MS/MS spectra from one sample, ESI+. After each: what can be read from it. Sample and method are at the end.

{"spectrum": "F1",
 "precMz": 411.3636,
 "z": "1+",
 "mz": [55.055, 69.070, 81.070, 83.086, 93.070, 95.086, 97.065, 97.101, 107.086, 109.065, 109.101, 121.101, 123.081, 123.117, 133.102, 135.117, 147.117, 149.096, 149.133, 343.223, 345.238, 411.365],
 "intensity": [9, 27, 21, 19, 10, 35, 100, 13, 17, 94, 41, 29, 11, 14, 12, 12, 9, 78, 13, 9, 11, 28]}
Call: Ion formula probably C29H47O+. RT = 431 s.
Possible structures for C29H46O [M+H]+ (probability): Stigmasta-4,22-dien-3-one, CCC(C=CC(C)C1CCC2C3CCC4=CC(=O)CCC4(C)C3CCC12C)C(C)C, p=20% | C=C(CCC(C)C1CCC2C3CCC4=CC(=O)CCC4(C)C3CCC12C)C(C)(C)C, p=5% | C=C(CCC(C)C1CCC2C3CCC4=CC(=O)CCC4(C)C3CCC12C)C(C)CC, p=4% | something else, p=71%
Peaks: 55.055 C4H7+ | 69.070 C5H9+ | 81.070 C6H9+ | 83.086 C6H11+ | 93.070 C7H9+ | 95.086 C7H11+ | 97.065 C6H9O+ | 97.101 C7H13+ | 107.086 C8H11+ | 109.065 C7H9O+ | 109.101 C8H13+ | 121.101 C9H13+ | 123.081 C8H11O+ | 123.117 C9H15+ | 133.102 C10H13+ | 135.117 C10H15+ | 147.117 C11H15+ | 149.096 C10H13O+ | 149.133 C11H17+ | 411.365 C29H47O+ (precursor)

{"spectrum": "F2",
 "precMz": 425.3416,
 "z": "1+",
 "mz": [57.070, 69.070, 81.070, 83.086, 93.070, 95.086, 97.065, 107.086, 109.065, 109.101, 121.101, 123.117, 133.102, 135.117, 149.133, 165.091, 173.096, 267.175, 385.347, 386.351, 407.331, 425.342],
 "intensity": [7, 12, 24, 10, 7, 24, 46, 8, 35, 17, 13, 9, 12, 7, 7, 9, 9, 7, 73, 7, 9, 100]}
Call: The ion is C29H45O2+. Class: Steroids and steroid derivatives. RT = 436 s.
Peaks: 57.070 C4H9+ | 69.070 C5H9+ | 81.070 C6H9+ | 83.086 C6H11+ | 93.070 C7H9+ | 95.086 C7H11+ | 97.065 C6H9O+ | 107.086 C8H11+ | 109.065 C7H9O+ | 109.101 C8H13+ | 121.101 C9H13+ | 123.117 C9H15+ | 133.102 C10H13+ | 135.117 C10H15+ | 149.133 C11H17+ | 165.091 C10H13O2+ | 173.096 C12H13O+ | 267.175 C19H23O+ | 407.331 C29H43O+ | 425.342 C29H45O2+ (precursor)

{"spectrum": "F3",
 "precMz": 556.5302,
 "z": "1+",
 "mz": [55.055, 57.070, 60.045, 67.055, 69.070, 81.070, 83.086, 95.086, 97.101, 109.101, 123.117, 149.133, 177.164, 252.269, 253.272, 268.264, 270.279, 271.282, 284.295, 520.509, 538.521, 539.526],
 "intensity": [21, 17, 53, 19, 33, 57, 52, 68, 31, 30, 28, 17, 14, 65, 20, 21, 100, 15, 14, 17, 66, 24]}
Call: Likely formula C34H69NO4 ([M+H]+, ion C34H70NO4+). RT = 435 s.
Peaks: 55.055 C4H7+ | 57.070 C4H9+ | 60.045 C2H6NO+ | 67.055 C5H7+ | 69.070 C5H9+ | 81.070 C6H9+ | 83.086 C6H11+ | 95.086 C7H11+ | 97.101 C7H13+ | 109.101 C8H13+ | 123.117 C9H15+ | 149.133 C11H17+ | 177.164 C13H21+ | 252.269 C17H34N+ | 268.264 C17H34NO+ | 270.279 C17H36NO+ | 284.295 C18H38NO+ | 520.509 C34H66NO2+ | 538.521 C34H68NO3+

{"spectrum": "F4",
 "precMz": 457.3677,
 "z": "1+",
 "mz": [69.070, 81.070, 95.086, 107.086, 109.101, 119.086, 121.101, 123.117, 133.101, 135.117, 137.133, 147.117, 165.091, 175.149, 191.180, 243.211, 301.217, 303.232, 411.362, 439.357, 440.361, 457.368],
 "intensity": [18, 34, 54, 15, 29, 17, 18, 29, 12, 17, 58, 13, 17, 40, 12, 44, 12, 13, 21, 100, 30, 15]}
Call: Likely formula C30H48O3 ([M+H]+, ion C30H49O3+). RT = 442 s.
Peaks: 69.070 C5H9+ | 81.070 C6H9+ | 95.086 C7H11+ | 107.086 C8H11+ | 109.101 C8H13+ | 119.086 C9H11+ | 121.101 C9H13+ | 123.117 C9H15+ | 133.101 C10H13+ | 135.117 C10H15+ | 137.133 C10H17+ | 147.117 C11H15+ | 165.091 C10H13O2+ | 175.149 C13H19+ | 191.180 C14H23+ | 243.211 C18H27+ | 301.217 C20H29O2+ | 303.232 C20H31O2+ | 411.362 C29H47O+ | 439.357 C30H47O2+ | 457.368 C30H49O3+ (precursor)

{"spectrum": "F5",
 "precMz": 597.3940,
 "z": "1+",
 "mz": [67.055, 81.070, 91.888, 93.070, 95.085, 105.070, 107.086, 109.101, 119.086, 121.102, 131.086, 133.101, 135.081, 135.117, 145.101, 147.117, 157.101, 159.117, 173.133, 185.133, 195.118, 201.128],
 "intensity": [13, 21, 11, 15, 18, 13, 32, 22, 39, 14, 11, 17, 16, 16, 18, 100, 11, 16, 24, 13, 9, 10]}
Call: The ion is C40H53O4+. Class: Prenol lipids. RT = 428 s.
Peaks: 67.055 C5H7+ | 81.070 C6H9+ | 93.070 C7H9+ | 95.085 C7H11+ | 105.070 C8H9+ | 107.086 C8H11+ | 109.101 C8H13+ | 119.086 C9H11+ | 121.102 C9H13+ | 131.086 C10H11+ | 133.101 C10H13+ | 135.081 C9H11O+ | 135.117 C10H15+ | 145.101 C11H13+ | 147.117 C11H15+ | 157.101 C12H13+ | 159.117 C12H15+ | 173.133 C13H17+ | 185.133 C14H17+ | 195.118 C15H15+ | 201.128 C14H17O+

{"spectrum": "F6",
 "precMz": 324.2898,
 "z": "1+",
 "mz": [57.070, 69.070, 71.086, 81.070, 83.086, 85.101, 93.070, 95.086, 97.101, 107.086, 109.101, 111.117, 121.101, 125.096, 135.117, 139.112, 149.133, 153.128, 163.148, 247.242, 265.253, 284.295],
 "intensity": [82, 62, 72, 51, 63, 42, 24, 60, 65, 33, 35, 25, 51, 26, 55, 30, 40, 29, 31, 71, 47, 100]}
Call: Level 3: related to FA 18:1 amide, with +C2H2O (+42.0106 Da). Likely C20H37NO2, observed as [M+H]+. The scaffold is a hypothesis. RT = 426 s.
Peaks: 57.070 C4H9+ | 69.070 C5H9+ | 71.086 C5H11+ | 81.070 C6H9+ | 83.086 C6H11+ | 85.101 C6H13+ | 93.070 C7H9+ | 95.086 C7H11+ | 97.101 C7H13+ | 107.086 C8H11+ | 109.101 C8H13+ | 111.117 C8H15+ | 121.101 C9H13+ | 125.096 C8H13O+ | 135.117 C10H15+ | 139.112 C9H15O+ | 149.133 C11H17+ | 153.128 C10H17O+ | 163.148 C12H19+ | 247.242 C18H31+ | 265.253 C18H33O+

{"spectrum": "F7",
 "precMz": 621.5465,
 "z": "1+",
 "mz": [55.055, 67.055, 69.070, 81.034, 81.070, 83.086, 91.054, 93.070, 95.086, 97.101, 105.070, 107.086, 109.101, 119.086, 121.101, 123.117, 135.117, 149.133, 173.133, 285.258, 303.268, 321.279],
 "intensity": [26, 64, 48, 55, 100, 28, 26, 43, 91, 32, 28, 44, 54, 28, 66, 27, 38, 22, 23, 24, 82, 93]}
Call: The ion is C39H73O5+. RT = 431 s.
Peaks: 55.055 C4H7+ | 67.055 C5H7+ | 69.070 C5H9+ | 81.034 C5H5O+ | 81.070 C6H9+ | 83.086 C6H11+ | 91.054 C7H7+ | 93.070 C7H9+ | 95.086 C7H11+ | 97.101 C7H13+ | 105.070 C8H9+ | 107.086 C8H11+ | 109.101 C8H13+ | 119.086 C9H11+ | 121.101 C9H13+ | 123.117 C9H15+ | 135.117 C10H15+ | 149.133 C11H17+ | 173.133 C13H17+ | 285.258 C21H33+ | 303.268 C21H35O+ | 321.279 C21H37O2+

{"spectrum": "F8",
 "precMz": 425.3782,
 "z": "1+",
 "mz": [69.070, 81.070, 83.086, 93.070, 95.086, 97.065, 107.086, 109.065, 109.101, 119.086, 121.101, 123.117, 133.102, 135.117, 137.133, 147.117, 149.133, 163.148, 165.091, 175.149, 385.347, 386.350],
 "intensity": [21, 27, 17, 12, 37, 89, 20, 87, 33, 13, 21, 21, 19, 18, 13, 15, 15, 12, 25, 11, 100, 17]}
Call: The ion is C30H49O+. RT = 433 s.
Peaks: 69.070 C5H9+ | 81.070 C6H9+ | 83.086 C6H11+ | 93.070 C7H9+ | 95.086 C7H11+ | 97.065 C6H9O+ | 107.086 C8H11+ | 109.065 C7H9O+ | 109.101 C8H13+ | 119.086 C9H11+ | 121.101 C9H13+ | 123.117 C9H15+ | 133.102 C10H13+ | 135.117 C10H15+ | 137.133 C10H17+ | 147.117 C11H15+ | 149.133 C11H17+ | 163.148 C12H19+ | 175.149 C13H19+ | 385.347 C27H45O+

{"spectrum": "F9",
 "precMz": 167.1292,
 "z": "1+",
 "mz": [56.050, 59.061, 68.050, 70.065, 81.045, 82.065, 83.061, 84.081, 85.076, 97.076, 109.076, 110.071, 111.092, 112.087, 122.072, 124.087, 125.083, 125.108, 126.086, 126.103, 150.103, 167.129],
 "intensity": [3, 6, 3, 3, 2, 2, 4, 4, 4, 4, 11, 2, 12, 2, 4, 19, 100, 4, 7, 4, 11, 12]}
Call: The ion is C8H15N4+. RT = 435 s.
Peaks: 59.061 C2H7N2+ | 109.076 C6H9N2+ | 111.092 C6H11N2+ | 122.072 C6H8N3+ | 124.087 C6H10N3+ | 125.083 C5H9N4+ | 126.103 C6H12N3+ | 150.103 C8H12N3+ | 167.129 C8H15N4+ (precursor)

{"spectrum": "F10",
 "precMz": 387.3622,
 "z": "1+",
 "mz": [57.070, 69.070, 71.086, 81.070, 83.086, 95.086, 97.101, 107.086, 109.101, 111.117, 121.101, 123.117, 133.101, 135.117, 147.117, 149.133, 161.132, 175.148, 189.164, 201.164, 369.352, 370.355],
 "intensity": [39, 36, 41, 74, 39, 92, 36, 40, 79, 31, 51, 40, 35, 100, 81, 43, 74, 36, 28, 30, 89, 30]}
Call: The ion is C27H47O+. RT = 450 s.
Peaks: 57.070 C4H9+ | 69.070 C5H9+ | 71.086 C5H11+ | 81.070 C6H9+ | 83.086 C6H11+ | 95.086 C7H11+ | 97.101 C7H13+ | 107.086 C8H11+ | 109.101 C8H13+ | 111.117 C8H15+ | 121.101 C9H13+ | 123.117 C9H15+ | 133.101 C10H13+ | 135.117 C10H15+ | 147.117 C11H15+ | 149.133 C11H17+ | 161.132 C12H17+ | 175.148 C13H19+ | 189.164 C14H21+ | 201.164 C15H21+ | 369.352 C27H45+

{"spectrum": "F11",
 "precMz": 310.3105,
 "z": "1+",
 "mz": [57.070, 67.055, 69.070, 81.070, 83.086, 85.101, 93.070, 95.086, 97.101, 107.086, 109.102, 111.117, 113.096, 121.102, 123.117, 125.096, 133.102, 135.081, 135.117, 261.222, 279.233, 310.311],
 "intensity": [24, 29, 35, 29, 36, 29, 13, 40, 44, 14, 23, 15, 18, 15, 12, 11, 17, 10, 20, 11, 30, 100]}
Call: Ion formula probably C20H40NO+. RT = 443 s.
Peaks: 57.070 C4H9+ | 67.055 C5H7+ | 69.070 C5H9+ | 81.070 C6H9+ | 83.086 C6H11+ | 85.101 C6H13+ | 93.070 C7H9+ | 95.086 C7H11+ | 97.101 C7H13+ | 107.086 C8H11+ | 109.102 C8H13+ | 111.117 C8H15+ | 113.096 C7H13O+ | 121.102 C9H13+ | 123.117 C9H15+ | 125.096 C8H13O+ | 133.102 C10H13+ | 135.117 C10H15+ | 310.311 C20H40NO+ (precursor)

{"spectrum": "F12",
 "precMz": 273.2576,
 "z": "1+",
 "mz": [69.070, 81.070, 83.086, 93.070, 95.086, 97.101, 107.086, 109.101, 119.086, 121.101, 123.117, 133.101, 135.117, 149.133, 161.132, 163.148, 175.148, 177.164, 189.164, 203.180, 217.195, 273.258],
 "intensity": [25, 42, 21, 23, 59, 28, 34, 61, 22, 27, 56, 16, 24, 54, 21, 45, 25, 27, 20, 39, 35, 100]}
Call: The ion is C20H33+. RT = 435 s.
Peaks: 69.070 C5H9+ | 81.070 C6H9+ | 83.086 C6H11+ | 93.070 C7H9+ | 95.086 C7H11+ | 97.101 C7H13+ | 107.086 C8H11+ | 109.101 C8H13+ | 119.086 C9H11+ | 121.101 C9H13+ | 123.117 C9H15+ | 133.101 C10H13+ | 135.117 C10H15+ | 149.133 C11H17+ | 161.132 C12H17+ | 163.148 C12H19+ | 175.148 C13H19+ | 177.164 C13H21+ | 189.164 C14H21+ | 203.180 C15H23+ | 217.195 C16H25+ | 273.258 C20H33+ (precursor)

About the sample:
Source: Homo sapiens
Mass spectrometer: Q Exactive
Study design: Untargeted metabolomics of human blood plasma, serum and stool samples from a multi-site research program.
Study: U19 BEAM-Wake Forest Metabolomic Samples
